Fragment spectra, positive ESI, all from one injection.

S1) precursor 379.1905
95.0491:2 105.0335:100[C7H5O+] 163.0390:2 195.0287:15 219.1016:16[C13H15O3+] 255.0652:14[C15H11O4+] 323.1279:2 379.1903:10[C24H27O4+ (precursor)]
-> Likely formula C24H26O4 ([M+H]+, ion C24H27O4+). Retention time: 7.6 min.

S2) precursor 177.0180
53.0391:12 55.0183:3 67.0183:3 81.0337:77 99.0077:8 109.0284:100 121.0284:8[C7H5O2+ (loss of C2O2)] 131.0128:4 135.0077:2 149.0232:5[C8H5O3+ (loss of CO)] 167.0341:5 177.0182:31[C9H5O4+ (precursor)]
-> Composition C9H5O4+; not identified further. Retention time: 7.6 min.

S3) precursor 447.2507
105.0337:6[C7H5O+] 173.0210:100[C8H6NaO3+] 297.2190:50[C19H30NaO+] 447.2506:23[C27H36NaO4+ (precursor)]
-> Composition C27H36NaO4+; not identified further. This ion alone may not settle the call. Retention time: 7.6 min.

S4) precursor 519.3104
69.0703:5[C5H9+] 81.0703:9[C6H9+] 95.0857:7[C7H11+] 105.0336:26[C7H5O+] 137.1327:2 195.0290:12[C9H7O5+] 217.0859:11[C13H13O3+] 231.0652:7[C13H11O4+] 235.0965:4[C13H15O4+] 249.0760:9[C13H13O5+] 255.0656:30[C15H11O4+] 273.1485:5[C17H21O3+] 309.1122:26[C19H17O4+] 327.1229:100[C19H19O5+] 341.2107:3 359.2217:2 433.2384:3 451.2480:4 519.3094:3[C33H43O5+ (precursor)]
-> Composition C33H43O5+; not identified further. This ion alone may not settle the call. Retention time: 7.6 min.

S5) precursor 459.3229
57.0704:3 81.0703:2 94.0654:3 95.0855:6[C7H11+] 130.0652:21[C9H8N+] 132.0440:3 132.0808:2 157.0762:40[C10H9N2+] 158.0602:24[C10H8NO+] 159.0917:33[C10H11N2+] 175.0866:85[C10H11N2O+] 185.0709:10[C11H9N2O+] 186.0557:3 203.0814:100[C11H11N2O2+] 204.0648:3 221.0922:40[C11H13N2O3+] 391.1887:26 397.3200:3 441.3118:3
-> Likely formula C27H42N2O4 ([M+H]+, ion C27H43N2O4+). Retention time: 7.7 min.

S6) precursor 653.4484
58.0656:3 72.0811:12[C4H10N+] 86.0966:19[C5H12N+] 100.1121:100[C6H14N+] 146.1174:4 228.1594:12[C12H22NO3+] 299.2332:28[C16H31N2O3+] 327.2282:16[C17H31N2O4+] 458.3215:5[C23H44N3O6+] 625.4561:4
-> Likely formula C34H60N4O8 ([M+H]+, ion C34H61N4O8+). Retention time: 7.7 min.
Candidates for C34H60N4O8 [M+H]+, with the chance of each: 0.10 CC(C)CC1NC(=O)C(C(C)C)NC(=O)C(C(C)C)OC(=O)C(CC(C)C)N(C)C(=O)C(C(C)C)NC(=O)C(CC(C)C)OC1=O; 0.08 Sporidesmolide II, CCC(C)C1N=C(O)C(C(C)C)OC(=O)C(CC(C)C)N(C)C(=O)C(C(C)C)N=C(O)C(C(C)C)OC(=O)C(CC(C)C)N=C1O; 0.82 not listed

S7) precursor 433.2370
69.0703:4[C5H9+] 95.0854:4 105.0335:100[C7H5O+] 147.0442:7[C9H7O2+] 149.1326:6[C11H17+] 161.0960:5[C11H13O+] 185.1330:4 203.1437:7[C14H19O+] 213.1282:7[C15H17O+] 227.1426:4 231.0652:4[C13H11O4+] 249.0756:4 259.2060:8[C18H27O+] 269.1901:7[C19H25O+] 271.1335:5[C17H19O3+] 309.1128:18[C19H17O4+] 359.1628:4 364.1656:4 373.1828:4 377.1739:6[C24H25O4+ (loss of C4H8)] 415.2281:25 433.2379:24[C28H33O4+ (precursor)]
-> Composition C28H33O4+; not identified further. Retention time: 7.7 min.

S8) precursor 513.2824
85.0649:17[C5H9O+] 93.0699:12[C7H9+] 95.0855:30[C7H11+] 105.0698:12[C8H9+] 145.1010:17[C11H13+] 147.1169:11[C11H15+] 157.1013:18[C12H13+] 159.1169:25[C12H15+] 161.1324:13[C12H17+] 171.1167:12[C13H15+] 185.1325:14[C14H17+] 197.1327:11[C15H17+] 199.1479:23[C15H19+] 209.1325:14[C16H17+] 255.2106:28[C19H27+] 265.1949:26[C20H25+] 283.2054:55[C20H27O+] 305.1875:27[C20H26NaO+] 393.2399:100[C24H34NaO3+] 411.2504:58[C24H36NaO4+] 453.2612:13[C26H38NaO5+ (loss of C2H4O2)] 513.2818:29[C28H42NaO7+ (precursor)]
-> Likely formula C28H42O7 ([M+Na]+, ion C28H42NaO7+). Retention time: 7.8 min.
Candidates for C28H42O7 [M+Na]+, with the chance of each: 0.19 C=CC(=C)CCC1(C)C(C)CCC23C(OC(C)=O)OC(OC(C)=O)C2CC(OC(=O)C(C)C)CC13; 0.81 not listed

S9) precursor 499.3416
57.0703:12[C4H9+] 69.0702:12[C5H9+] 81.0700:29[C6H9+] 95.0855:22[C7H11+] 175.0749:11[C11H11O2+] 205.0856:9[C12H13O3+] 217.0860:100[C13H13O3+] 219.1011:13[C13H15O3+] 231.1021:8[C14H15O3+] 235.0964:29[C13H15O4+] 237.1124:10[C13H17O4+] 243.1015:9[C15H15O3+] 271.1327:24[C17H19O3+] 273.1473:8 289.1431:54[C17H21O4+] 291.1595:10[C17H23O4+] 341.2108:79[C22H29O3+] 359.2217:99[C22H31O4+] 397.2742:7[C26H37O3+] 413.2676:12[C26H37O4+ (loss of C5H10O)] 415.2830:12[C26H39O4+ (loss of C5H8O)] 425.2691:7[C27H37O4+ (loss of C4H10O)]
-> Composition C31H47O5+; not identified further. Retention time: 8.2 min.

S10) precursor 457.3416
69.0701:3 95.0853:2[C7H11+] 109.1011:2 130.0650:5[C9H8N+] 132.0808:3[C9H10N+] 144.0806:3[C10H10N+] 146.0598:13[C9H8NO+] 159.0916:41[C10H11N2+] 170.0603:3[C11H8NO+] 187.0861:3[C11H11N2O+] 188.0704:100[C11H10NO2+] 205.0972:34[C11H13N2O2+] 247.0966:8 295.2425:2 411.3372:4[C27H43N2O+ (loss of CH2O2)]
-> [M+H]+ of C28H44N2O3; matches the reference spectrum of CCCCCCCCCCCCCCCCC(=O)NC(Cc1c[nH]c2ccccc12)C(=O)O. Branching and double-bond position are not determined by this spectrum. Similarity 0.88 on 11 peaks. Retention time: 8.2 min.

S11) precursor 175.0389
53.0391:17 65.0389:9 67.0182:10[C4H3O+] 79.0544:27 91.0542:90[C7H7+ (loss of C3O3)] 91.0977:4 93.0335:32[C6H5O+ (loss of C4H2O2)] 95.0495:9 103.0544:5[C8H7+ (loss of C2O3)] 105.0696:4 107.0492:16 119.0491:35[C8H7O+ (loss of C2O2)] 119.0855:8 121.0284:27[C7H5O2+ (loss of C3H2O)] 129.0334:6[C9H5O+ (loss of CH2O2)] 133.1008:9 139.0395:5 147.0439:39[C9H7O2+ (loss of CO)] 157.0277:6 165.0545:10 169.0810:5 175.0391:100[C10H7O3+ (precursor)]
-> Composition C10H7O3+; not identified further. Retention time: 8.2 min.

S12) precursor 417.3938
50.9089:6 53.0702:5 53.9866:4 55.0547:15[C4H7+] 57.0340:100[C3H5O+] 57.0703:33[C4H9+] 69.0702:47[C5H9+] 71.0858:25[C5H11+] 75.0443:93[C3H7O2+] 83.0857:51[C6H11+] 85.1015:21[C6H13+] 93.0546:97[C3H9O3+] 97.1011:74[C7H13+] 107.0954:5 111.1168:36[C8H15+] 117.0611:8 125.1323:16[C9H17+] 211.1391:7 285.1823:6 292.8095:6 350.1801:6 376.2787:7
-> Likely formula C25H52O4 ([M+H]+, ion C25H53O4+). Retention time: 8.3 min.
Candidates for C25H52O4 [M+H]+, with the chance of each: 0.20 3-[(2R)-2-hydroxydocosoxy]propane-1,2-diol, CCCCCCCCCCCCCCCCCCCCC(O)COCC(O)CO; 0.80 not listed

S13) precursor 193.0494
53.0391:2 79.0544:8[C6H7+] 91.0543:7[C7H7+] 93.0336:7 107.0491:11[C7H7O+ (loss of C3H2O3)] 119.0491:11 121.0283:8[C7H5O2+ (loss of C3H4O2)] 147.0441:13[C9H7O2+ (loss of CH2O2)] 165.0548:5[C9H9O3+ (loss of CO)] 175.0389:100[C10H7O3+ (loss of H2O)] 175.1476:3 193.0495:62[C10H9O4+ (precursor)]
-> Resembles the [M+H-H2O]+ spectrum of Tropic acid (O=C(O)C(CO)c1ccccc1, m/z 149.0597); the precursor differs by +CO2. Ion formula C10H9O4+. The link is tentative. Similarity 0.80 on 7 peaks. Retention time: 8.3 min.

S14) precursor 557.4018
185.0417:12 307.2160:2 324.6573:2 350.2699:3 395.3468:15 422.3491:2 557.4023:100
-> No confident match or formula. Retention time: 8.4 min.

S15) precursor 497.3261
57.0703:10[C4H9+] 67.0546:7[C5H7+] 69.0701:11[C5H9+] 81.0700:47[C6H9+] 95.0854:23[C7H11+] 109.0648:4[C7H9O+] 109.1012:6[C8H13+] 111.1173:3 137.1325:10[C10H17+] 217.0852:5[C13H13O3+] 229.0860:4 229.1220:6[C15H17O2+] 253.1223:8[C17H17O2+] 271.1048:6 271.1329:100[C17H19O3+] 289.1440:25[C17H21O4+] 325.1799:22[C21H25O3+] 343.1899:44[C21H27O4+] 395.2584:30[C26H35O3+] 413.2665:17 455.1790:4 479.3130:5
-> Tentative composition C31H45O5+. Retention time: 8.6 min.

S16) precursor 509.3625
57.0704:16[C4H9+] 67.0546:9[C5H7+] 69.0702:35[C5H9+] 79.0546:5[C6H7+] 81.0701:92[C6H9+] 95.0856:89[C7H11+] 109.1013:9[C8H13+] 111.1168:4[C8H15+] 137.1324:54[C10H17+] 175.0383:5[C10H7O3+] 181.0495:11[C9H9O4+] 193.0495:100[C10H9O4+] 195.0651:6[C10H11O4+] 219.1015:4 247.0967:5[C14H15O4+] 249.1120:66[C14H17O4+] 261.1125:7[C15H17O4+] 305.1747:4 317.1747:86[C19H25O4+] 329.1745:5[C20H25O4+] 373.2357:8 509.3625:5[C33H49O4+ (precursor)]
-> Tentative composition C33H49O4+. Retention time: 8.6 min.

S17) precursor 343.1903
57.0703:3 69.0701:3 81.0699:3[C6H9+] 109.0646:5[C7H9O+] 133.0644:3 194.8911:3 219.1012:14[C13H15O3+] 227.1071:4[C15H15O2+] 241.1231:4[C16H17O2+] 242.1296:4 257.1181:4[C16H17O3+ (loss of C5H10O)] 269.1145:4 281.1162:10[C18H17O3+ (loss of C3H10O)] 283.1335:5[C18H19O3+ (loss of C3H8O)] 283.1684:4[C19H23O2+ (loss of C2H4O2)] 287.1653:5 297.1853:6[C20H25O2+ (loss of CH2O2)] 307.1702:6 325.1798:85[C21H25O3+ (loss of H2O)] 343.1905:100[C21H27O4+ (precursor)]
-> Composition C21H27O4+; not identified further. May be an in-source fragment of S15. Retention time: 8.7 min.

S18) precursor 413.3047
70.8890:7 81.0698:15[C6H9+] 85.9521:8 95.0855:16[C7H11+] 109.1009:8[C8H13+] 121.1008:9[C9H13+] 135.1165:10[C10H15+] 149.1324:19[C11H17+] 153.0547:100[C8H9O3+] 163.1485:26[C12H19+] 167.0705:8[C9H11O3+] 191.1785:9[C14H23+] 193.0856:13[C11H13O3+] 205.1950:7[C15H25+] 413.3058:13[C27H41O3+ (precursor)]
-> Level 3: related to the [M+H]+ ion of gamma-Tocotrienol, CC(C)=CCCC(C)=CCCC(C)=CCCC1(C)CCc2cc(O)c(C)c(C)c2O1, with +O -CH2 (+1.9793 Da). So [M+H]+ of C27H40O3. The formula is firmer than the structure. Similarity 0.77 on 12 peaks. Retention time: 8.7 min.

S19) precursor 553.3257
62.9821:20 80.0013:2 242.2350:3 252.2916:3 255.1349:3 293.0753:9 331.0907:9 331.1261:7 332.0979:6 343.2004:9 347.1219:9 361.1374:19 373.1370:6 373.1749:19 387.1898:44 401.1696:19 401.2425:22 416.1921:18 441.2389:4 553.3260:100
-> No confident match or formula. Retention time: 8.7 min.

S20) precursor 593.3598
161.9875:5 275.0100:6 277.0459:12 289.0482:10 291.0591:5 306.3343:6 317.0789:12[C18H14NaO4+] 332.1005:18 333.1094:100[C19H18NaO4+] 455.2189:9[C28H32NaO4+] 459.9865:6 524.2825:11 525.3037:6
-> Likely formula C38H50O4 ([M+Na]+, ion C38H50NaO4+). Retention time: 8.8 min.
Candidates for C38H50O4 [M+Na]+, with the chance of each: 0.06 13,14-didehydoxyisogarcinol, CC(C)=CCC1CC23CC(CC=C(C)C)C(C)(C)C(CC=C(C)C)(C(=O)C(C(=O)c4ccccc4)=C2OC1(C)C)C3=O; 0.06 CC(C)=CCCC1(C)C(CC=C(C)C)CC2(CC=C(C)C)C(=O)C(CC=C(C)C)=C(O)C1(C(=O)c1ccccc1)C2=O (in silico); 0.06 CC(C)=CCCC1(C)C(CC=C(C)C)CC2(CC=C(C)C)C(=O)C1(CC=C(C)C)C(=O)C(C(=O)c1ccccc1)=C2O; 0.82 not listed

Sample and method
Source given for the study: environmental samples
MS platform: Q Exactive
Study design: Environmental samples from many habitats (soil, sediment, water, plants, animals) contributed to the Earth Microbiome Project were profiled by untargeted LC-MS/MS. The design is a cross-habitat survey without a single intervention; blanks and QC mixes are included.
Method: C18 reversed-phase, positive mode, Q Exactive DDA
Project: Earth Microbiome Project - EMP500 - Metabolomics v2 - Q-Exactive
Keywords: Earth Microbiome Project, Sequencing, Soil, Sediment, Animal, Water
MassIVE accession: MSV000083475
